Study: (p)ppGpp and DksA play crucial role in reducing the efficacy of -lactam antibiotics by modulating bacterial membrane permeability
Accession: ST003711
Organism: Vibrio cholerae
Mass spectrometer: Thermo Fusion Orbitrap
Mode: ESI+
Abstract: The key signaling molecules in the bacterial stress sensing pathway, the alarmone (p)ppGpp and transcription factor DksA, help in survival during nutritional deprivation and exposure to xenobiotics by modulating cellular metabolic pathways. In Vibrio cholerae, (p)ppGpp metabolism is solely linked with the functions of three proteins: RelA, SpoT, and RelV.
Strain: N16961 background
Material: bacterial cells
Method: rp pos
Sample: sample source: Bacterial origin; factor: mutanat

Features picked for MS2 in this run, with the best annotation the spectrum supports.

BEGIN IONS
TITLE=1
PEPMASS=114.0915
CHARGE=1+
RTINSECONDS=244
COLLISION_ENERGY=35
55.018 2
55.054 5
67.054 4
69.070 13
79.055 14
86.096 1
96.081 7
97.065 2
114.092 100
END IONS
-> The ion is C6H12NO+. Estimated probability 1.00.
Assigned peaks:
- m/z 55.018 C3H3O+ loss of C3H9N
- m/z 55.054 C4H7+ loss of C2H5NO
- m/z 67.054 C5H7+ loss of CH5NO
- m/z 69.070 C5H9+ loss of CH3NO
- m/z 79.055 C6H7+ loss of H2O + NH3
- m/z 86.096 C5H12N+ loss of CO
- m/z 96.081 C6H10N+ loss of H2O
- m/z 97.065 C6H9O+ loss of NH3
- m/z 114.092 C6H12NO+ precursor

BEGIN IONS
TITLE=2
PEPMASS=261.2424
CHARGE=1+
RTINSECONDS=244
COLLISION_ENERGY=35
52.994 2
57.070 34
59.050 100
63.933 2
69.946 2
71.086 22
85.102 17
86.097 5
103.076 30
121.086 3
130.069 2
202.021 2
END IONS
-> C15H33O3+; most likely C15H32O3 as [M+H]+. No structure assigned. Class: Organooxygen compounds. Estimated probability 0.97.
Assigned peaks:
- m/z 57.070 C4H9+
- m/z 59.050 C3H7O+
- m/z 71.086 C5H11+
- m/z 85.102 C6H13+
- m/z 103.076 C5H11O2+
Chance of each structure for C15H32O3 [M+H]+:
- 1-[2-(2-methoxyethoxy)ethoxy]decane, CCCCCCCCCCOCCOCCOC: 0.45
- other: 0.55

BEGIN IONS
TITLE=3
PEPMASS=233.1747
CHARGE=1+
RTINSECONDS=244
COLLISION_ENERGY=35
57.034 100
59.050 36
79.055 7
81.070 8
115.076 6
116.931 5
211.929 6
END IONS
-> The ion is C12H25O4+. Estimated probability 0.98.
Assigned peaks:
- m/z 57.034 C3H5O+
- m/z 59.050 C3H7O+
- m/z 79.055 C6H7+
- m/z 81.070 C6H9+
- m/z 115.076 C6H11O2+
Chance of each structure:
- C=CCOCC(C)OCC(C)OCC(C)O as [M+H]+: 0.05
- Tetrapropylene glycol, CC(O)COC(C)COC(C)COC(C)CO as [M+H-H2O]+: 0.05
- other: 0.90

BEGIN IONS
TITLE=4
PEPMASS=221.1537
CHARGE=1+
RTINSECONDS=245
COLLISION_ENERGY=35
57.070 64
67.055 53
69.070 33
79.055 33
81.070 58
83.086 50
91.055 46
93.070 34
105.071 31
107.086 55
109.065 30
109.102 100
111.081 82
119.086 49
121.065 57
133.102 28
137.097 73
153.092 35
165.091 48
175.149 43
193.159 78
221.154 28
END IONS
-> The ion is C14H21O2+. Estimated probability 1.00.
Assigned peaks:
- m/z 57.070 C4H9+
- m/z 67.055 C5H7+
- m/z 69.070 C5H9+
- m/z 79.055 C6H7+
- m/z 81.070 C6H9+
- m/z 83.086 C6H11+
- m/z 91.055 C7H7+
- m/z 93.070 C7H9+
- m/z 105.071 C8H9+
- m/z 107.086 C8H11+
- m/z 109.065 C7H9O+
- m/z 109.102 C8H13+
- m/z 111.081 C7H11O+
- m/z 119.086 C9H11+
- m/z 121.065 C8H9O+
- m/z 133.102 C10H13+ loss of C4H8O2
- m/z 137.097 C9H13O+ loss of C5H8O
- m/z 153.092 C9H13O2+ loss of C5H8
- m/z 165.091 C10H13O2+ loss of C4H8
- m/z 175.149 C13H19+ loss of CH2O2
- m/z 193.159 C13H21O+ loss of CO
- m/z 221.154 C14H21O2+ precursor

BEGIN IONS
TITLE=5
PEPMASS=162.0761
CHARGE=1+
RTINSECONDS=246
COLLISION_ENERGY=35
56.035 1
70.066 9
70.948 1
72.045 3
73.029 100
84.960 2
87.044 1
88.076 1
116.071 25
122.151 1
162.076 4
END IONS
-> The ion is C6H12NO4+. Estimated probability 0.99.
Assigned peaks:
- m/z 70.066 C4H8N+ loss of C2H4O4
- m/z 73.029 C3H5O2+ loss of C3H7NO2
- m/z 116.071 C5H10NO2+ loss of CH2O2
- m/z 162.076 C6H12NO4+ precursor

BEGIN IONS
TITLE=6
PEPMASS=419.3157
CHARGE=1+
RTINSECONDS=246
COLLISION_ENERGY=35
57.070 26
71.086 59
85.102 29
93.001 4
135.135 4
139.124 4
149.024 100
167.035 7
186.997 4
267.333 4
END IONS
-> Level 4: C26H42O4 | [M+H]+.
Assigned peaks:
- m/z 57.070 C4H9+
- m/z 71.086 C5H11+
- m/z 85.102 C6H13+
- m/z 149.024 C8H5O3+
- m/z 167.035 C8H7O4+

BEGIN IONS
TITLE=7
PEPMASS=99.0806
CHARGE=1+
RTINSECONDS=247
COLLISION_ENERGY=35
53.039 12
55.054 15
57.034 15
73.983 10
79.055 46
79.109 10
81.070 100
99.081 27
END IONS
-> C6H11O+; most likely C6H10O as [M+H]+. No structure assigned. Estimated probability 0.77.
Assigned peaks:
- m/z 53.039 C4H5+ loss of C2H6O
- m/z 55.054 C4H7+ loss of C2H4O
- m/z 57.034 C3H5O+ loss of C3H6
- m/z 81.070 C6H9+ loss of H2O
- m/z 99.081 C6H11O+ precursor
Chance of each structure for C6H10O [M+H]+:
- Cyclohexanone, O=C1CCCCC1: 0.21
- 3-methylcyclopentanone, CC1CCC(=O)C1: 0.08
- 4-hexen-3-one, CC=CC(=O)CC: 0.07
- other: 0.64

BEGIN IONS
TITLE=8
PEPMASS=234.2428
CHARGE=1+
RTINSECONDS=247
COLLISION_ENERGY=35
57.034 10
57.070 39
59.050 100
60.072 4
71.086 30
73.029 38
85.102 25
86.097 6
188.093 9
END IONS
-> C13H32NO2+; most likely C13H28O2 as [M+NH4]+. No structure assigned. Class: Organooxygen compounds. Estimated probability 0.92.
Assigned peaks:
- m/z 57.034 C3H5O+
- m/z 57.070 C4H9+
- m/z 59.050 C3H7O+
- m/z 71.086 C5H11+
- m/z 85.102 C6H13+

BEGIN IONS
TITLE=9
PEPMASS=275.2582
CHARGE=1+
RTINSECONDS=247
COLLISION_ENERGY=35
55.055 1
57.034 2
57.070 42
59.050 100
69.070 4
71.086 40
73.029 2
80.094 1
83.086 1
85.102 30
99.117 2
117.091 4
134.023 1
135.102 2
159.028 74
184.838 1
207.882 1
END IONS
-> C16H35O3+; most likely C16H34O3 as [M+H]+. No structure assigned. Estimated probability 0.95.
Assigned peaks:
- m/z 57.070 C4H9+
- m/z 59.050 C3H7O+
- m/z 69.070 C5H9+
- m/z 71.086 C5H11+
- m/z 85.102 C6H13+
- m/z 117.091 C6H13O2+
Chance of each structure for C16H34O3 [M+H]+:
- 1-(1-decoxypropan-2-yloxy)propan-2-ol, CCCCCCCCCCOCC(C)OCC(C)O: 0.11
- CC(C)CCCC(C)CCOCC(C)OCC(C)O (in silico): 0.08
- other: 0.81

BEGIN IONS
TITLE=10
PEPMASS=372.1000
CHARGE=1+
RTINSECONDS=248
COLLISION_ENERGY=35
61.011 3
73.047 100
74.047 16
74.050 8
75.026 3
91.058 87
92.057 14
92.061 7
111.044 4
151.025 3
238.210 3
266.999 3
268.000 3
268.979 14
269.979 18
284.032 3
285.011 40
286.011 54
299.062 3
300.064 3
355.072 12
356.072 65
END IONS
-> Not annotated.

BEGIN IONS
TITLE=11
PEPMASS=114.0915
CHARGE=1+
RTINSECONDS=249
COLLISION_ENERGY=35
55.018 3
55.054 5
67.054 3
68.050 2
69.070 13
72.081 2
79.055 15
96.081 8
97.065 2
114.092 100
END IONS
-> The ion is C6H12NO+. Estimated probability 1.00.
Assigned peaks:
- m/z 55.018 C3H3O+ loss of C3H9N
- m/z 55.054 C4H7+ loss of C2H5NO
- m/z 67.054 C5H7+ loss of CH5NO
- m/z 68.050 C4H6N+ loss of C2H6O
- m/z 69.070 C5H9+ loss of CH3NO
- m/z 72.081 C4H10N+ loss of C2H2O
- m/z 79.055 C6H7+ loss of H2O + NH3
- m/z 96.081 C6H10N+ loss of H2O
- m/z 97.065 C6H9O+ loss of NH3
- m/z 114.092 C6H12NO+ precursor

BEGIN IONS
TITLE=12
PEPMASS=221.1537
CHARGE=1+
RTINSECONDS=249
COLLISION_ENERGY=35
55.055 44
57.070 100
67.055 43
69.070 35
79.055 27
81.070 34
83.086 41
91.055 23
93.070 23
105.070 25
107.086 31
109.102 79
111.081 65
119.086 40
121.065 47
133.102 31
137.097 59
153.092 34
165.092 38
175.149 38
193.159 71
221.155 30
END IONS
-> The ion is C14H21O2+. Estimated probability 1.00.
Assigned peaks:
- m/z 55.055 C4H7+
- m/z 57.070 C4H9+
- m/z 67.055 C5H7+
- m/z 69.070 C5H9+
- m/z 79.055 C6H7+
- m/z 81.070 C6H9+
- m/z 83.086 C6H11+
- m/z 91.055 C7H7+
- m/z 93.070 C7H9+
- m/z 105.070 C8H9+
- m/z 107.086 C8H11+
- m/z 109.102 C8H13+
- m/z 111.081 C7H11O+
- m/z 119.086 C9H11+
- m/z 121.065 C8H9O+
- m/z 133.102 C10H13+ loss of C4H8O2
- m/z 137.097 C9H13O+ loss of C5H8O
- m/z 153.092 C9H13O2+ loss of C5H8
- m/z 165.092 C10H13O2+ loss of C4H8
- m/z 175.149 C13H19+ loss of CH2O2
- m/z 193.159 C13H21O+ loss of CO
- m/z 221.155 C14H21O2+ precursor

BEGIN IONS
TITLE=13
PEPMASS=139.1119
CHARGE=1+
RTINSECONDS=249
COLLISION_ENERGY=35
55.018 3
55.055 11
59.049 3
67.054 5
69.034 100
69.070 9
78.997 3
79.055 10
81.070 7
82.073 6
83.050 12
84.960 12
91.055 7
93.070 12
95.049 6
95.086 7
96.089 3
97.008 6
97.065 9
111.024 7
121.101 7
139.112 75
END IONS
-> Tentative: Isophorone (C9H14O, [M+H]+), CC1=CC(=O)CC(C)(C)C1, or a close isomer. Belongs to Organic oxygen compounds / Organooxygen compounds.
Assigned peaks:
- m/z 55.055 C4H7+ loss of C5H8O
- m/z 67.054 C5H7+ loss of C4H8O
- m/z 69.034 C4H5O+ loss of C5H10
- m/z 79.055 C6H7+ loss of C3H8O
- m/z 81.070 C6H9+ loss of C3H6O
- m/z 83.050 C5H7O+ loss of C4H8
- m/z 91.055 C7H7+ loss of C2H8O
- m/z 93.070 C7H9+ loss of C2H6O
- m/z 95.049 C6H7O+ loss of C3H8
- m/z 95.086 C7H11+ loss of C2H4O
- m/z 97.065 C6H9O+ loss of C3H6
- m/z 121.101 C9H13+ loss of H2O
- m/z 139.112 C9H15O+ precursor

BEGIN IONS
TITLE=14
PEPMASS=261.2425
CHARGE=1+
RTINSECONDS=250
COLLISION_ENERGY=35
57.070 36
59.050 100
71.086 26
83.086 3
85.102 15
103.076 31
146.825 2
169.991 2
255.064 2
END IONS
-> C15H33O3+; most likely C15H32O3 as [M+H]+. No structure assigned. Class: Organooxygen compounds. Estimated probability 0.97.
Assigned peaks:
- m/z 57.070 C4H9+
- m/z 59.050 C3H7O+
- m/z 71.086 C5H11+
- m/z 85.102 C6H13+
- m/z 103.076 C5H11O2+
Chance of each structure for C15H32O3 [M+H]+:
- 1-[2-(2-methoxyethoxy)ethoxy]decane, CCCCCCCCCCOCCOCCOC: 0.45
- other: 0.55

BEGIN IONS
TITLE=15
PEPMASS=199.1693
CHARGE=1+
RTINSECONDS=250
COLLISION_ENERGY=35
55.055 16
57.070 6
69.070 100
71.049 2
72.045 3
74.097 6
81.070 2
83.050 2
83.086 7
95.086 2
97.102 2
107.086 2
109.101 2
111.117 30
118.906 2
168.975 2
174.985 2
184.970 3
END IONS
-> The ion is C12H23O2+. Estimated probability 1.00.
Assigned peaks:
- m/z 55.055 C4H7+
- m/z 57.070 C4H9+
- m/z 69.070 C5H9+
- m/z 83.086 C6H11+
- m/z 111.117 C8H15+ loss of C4H8O2

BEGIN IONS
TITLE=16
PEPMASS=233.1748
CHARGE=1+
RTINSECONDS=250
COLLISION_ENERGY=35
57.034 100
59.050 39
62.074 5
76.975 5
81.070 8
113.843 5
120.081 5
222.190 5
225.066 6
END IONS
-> The ion is C12H25O4+. Estimated probability 0.98.
Assigned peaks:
- m/z 57.034 C3H5O+
- m/z 59.050 C3H7O+
- m/z 81.070 C6H9+
Chance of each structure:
- C=CCOCC(C)OCC(C)OCC(C)O as [M+H]+: 0.05
- Tetrapropylene glycol, CC(O)COC(C)COC(C)COC(C)CO as [M+H-H2O]+: 0.05
- other: 0.90

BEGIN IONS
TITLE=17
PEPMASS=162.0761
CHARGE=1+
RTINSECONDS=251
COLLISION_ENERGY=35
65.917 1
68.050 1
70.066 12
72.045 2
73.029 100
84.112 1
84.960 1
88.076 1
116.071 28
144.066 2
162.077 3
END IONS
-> The ion is C6H12NO4+. Estimated probability 0.99.
Assigned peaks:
- m/z 70.066 C4H8N+ loss of C2H4O4
- m/z 73.029 C3H5O2+ loss of C3H7NO2
- m/z 116.071 C5H10NO2+ loss of CH2O2
- m/z 162.077 C6H12NO4+ precursor

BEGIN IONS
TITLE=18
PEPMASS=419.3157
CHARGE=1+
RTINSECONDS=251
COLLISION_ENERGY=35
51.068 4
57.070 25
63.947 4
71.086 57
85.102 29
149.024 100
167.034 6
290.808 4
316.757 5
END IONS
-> Level 4: C26H42O4 | [M+H]+.
Assigned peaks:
- m/z 57.070 C4H9+
- m/z 71.086 C5H11+
- m/z 85.102 C6H13+
- m/z 149.024 C8H5O3+
- m/z 167.034 C8H7O4+

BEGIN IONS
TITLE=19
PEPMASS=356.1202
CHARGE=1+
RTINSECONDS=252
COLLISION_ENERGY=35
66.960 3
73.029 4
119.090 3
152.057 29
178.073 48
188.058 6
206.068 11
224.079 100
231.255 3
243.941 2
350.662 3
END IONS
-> C13H18N5O7+; most likely C13H17N5O7 as [M+H]+. No structure assigned. Class: Purine nucleosides. Estimated probability 0.99.
Assigned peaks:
- m/z 152.057 C5H6N5O+
- m/z 178.073 C7H8N5O+
- m/z 188.058 C8H6N5O+
- m/z 206.068 C8H8N5O2+
- m/z 224.079 C8H10N5O3+
Chance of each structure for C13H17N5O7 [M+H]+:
- CC(Nc1nc(O)c2ncn(C3OC(CO)C(O)C3O)c2n1)C(=O)O: 0.24
- O=C(O)CCNc1nc2c(ncn2C2OC(CO)C(O)C2O)c(=O)[nH]1: 0.04
- CC(=O)C(O)Nc1nc2c(ncn2C2OC(CO)C(O)C2O)c(=O)[nH]1 (in silico): 0.04
- other: 0.68

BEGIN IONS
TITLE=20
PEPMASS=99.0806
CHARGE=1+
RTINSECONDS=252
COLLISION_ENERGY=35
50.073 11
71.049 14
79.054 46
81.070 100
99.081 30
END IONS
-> C6H11O+; most likely C6H10O as [M+H]+. No structure assigned. Estimated probability 0.97.
Assigned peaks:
- m/z 71.049 C4H7O+ loss of C2H4
- m/z 81.070 C6H9+ loss of H2O
- m/z 99.081 C6H11O+ precursor
Chance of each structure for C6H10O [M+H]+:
- Methylpentynol, C#CC(C)(O)CC: 0.17
- Cyclohexanone, O=C1CCCCC1: 0.06
- 1-cyclobutylethanone, CC(=O)C1CCC1: 0.05
- other: 0.72

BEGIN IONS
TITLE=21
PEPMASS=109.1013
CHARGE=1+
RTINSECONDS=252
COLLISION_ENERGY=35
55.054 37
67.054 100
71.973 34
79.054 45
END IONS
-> The ion is C8H13+. Possibly formed in the source. Estimated probability 1.00.
Assigned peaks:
- m/z 55.054 C4H7+ loss of C4H6
- m/z 67.054 C5H7+ loss of C3H6
- m/z 79.054 C6H7+ loss of C2H6

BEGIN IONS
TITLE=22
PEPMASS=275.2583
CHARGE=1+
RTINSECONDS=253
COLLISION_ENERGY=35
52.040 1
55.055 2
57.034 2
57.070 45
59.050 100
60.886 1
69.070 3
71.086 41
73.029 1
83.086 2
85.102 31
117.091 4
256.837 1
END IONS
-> C16H35O3+; most likely C16H34O3 as [M+H]+. No structure assigned. Estimated probability 0.99.
Assigned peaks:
- m/z 57.070 C4H9+
- m/z 59.050 C3H7O+
- m/z 71.086 C5H11+
- m/z 85.102 C6H13+
- m/z 117.091 C6H13O2+
Chance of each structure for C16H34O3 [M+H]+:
- 1-(1-decoxypropan-2-yloxy)propan-2-ol, CCCCCCCCCCOCC(C)OCC(C)O: 0.11
- CC(C)CCCC(C)CCOCC(C)OCC(C)O (in silico): 0.08
- other: 0.81

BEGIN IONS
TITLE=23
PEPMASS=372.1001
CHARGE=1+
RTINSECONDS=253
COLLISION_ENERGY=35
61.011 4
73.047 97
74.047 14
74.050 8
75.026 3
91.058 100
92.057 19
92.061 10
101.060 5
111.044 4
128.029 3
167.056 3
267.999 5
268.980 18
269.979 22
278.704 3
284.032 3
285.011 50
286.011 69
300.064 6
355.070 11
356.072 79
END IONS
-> No annotation.

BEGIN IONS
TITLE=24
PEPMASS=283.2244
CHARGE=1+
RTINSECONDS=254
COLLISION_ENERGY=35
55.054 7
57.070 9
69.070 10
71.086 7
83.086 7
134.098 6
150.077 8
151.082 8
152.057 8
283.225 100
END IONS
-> C15H32NaO3+; most likely C15H32O3 as [M+Na]+. No structure assigned. Class: Organooxygen compounds. Another ion of the same compound would help confirm this. Estimated probability 0.90.
Assigned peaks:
- m/z 55.054 C4H7+
- m/z 57.070 C4H9+
- m/z 69.070 C5H9+
- m/z 71.086 C5H11+
- m/z 83.086 C6H11+
- m/z 283.225 C15H32NaO3+ precursor

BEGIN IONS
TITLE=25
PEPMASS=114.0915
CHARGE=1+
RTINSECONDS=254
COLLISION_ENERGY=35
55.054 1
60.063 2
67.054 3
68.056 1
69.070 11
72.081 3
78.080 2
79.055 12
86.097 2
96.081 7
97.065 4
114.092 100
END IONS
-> The ion is C6H12NO+. Estimated probability 1.00.
Assigned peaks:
- m/z 55.054 C4H7+ loss of C2H5NO
- m/z 67.054 C5H7+ loss of CH5NO
- m/z 69.070 C5H9+ loss of CH3NO
- m/z 72.081 C4H10N+ loss of C2H2O
- m/z 79.055 C6H7+ loss of H2O + NH3
- m/z 86.097 C5H12N+ loss of CO
- m/z 96.081 C6H10N+ loss of H2O
- m/z 97.065 C6H9O+ loss of NH3
- m/z 114.092 C6H12NO+ precursor
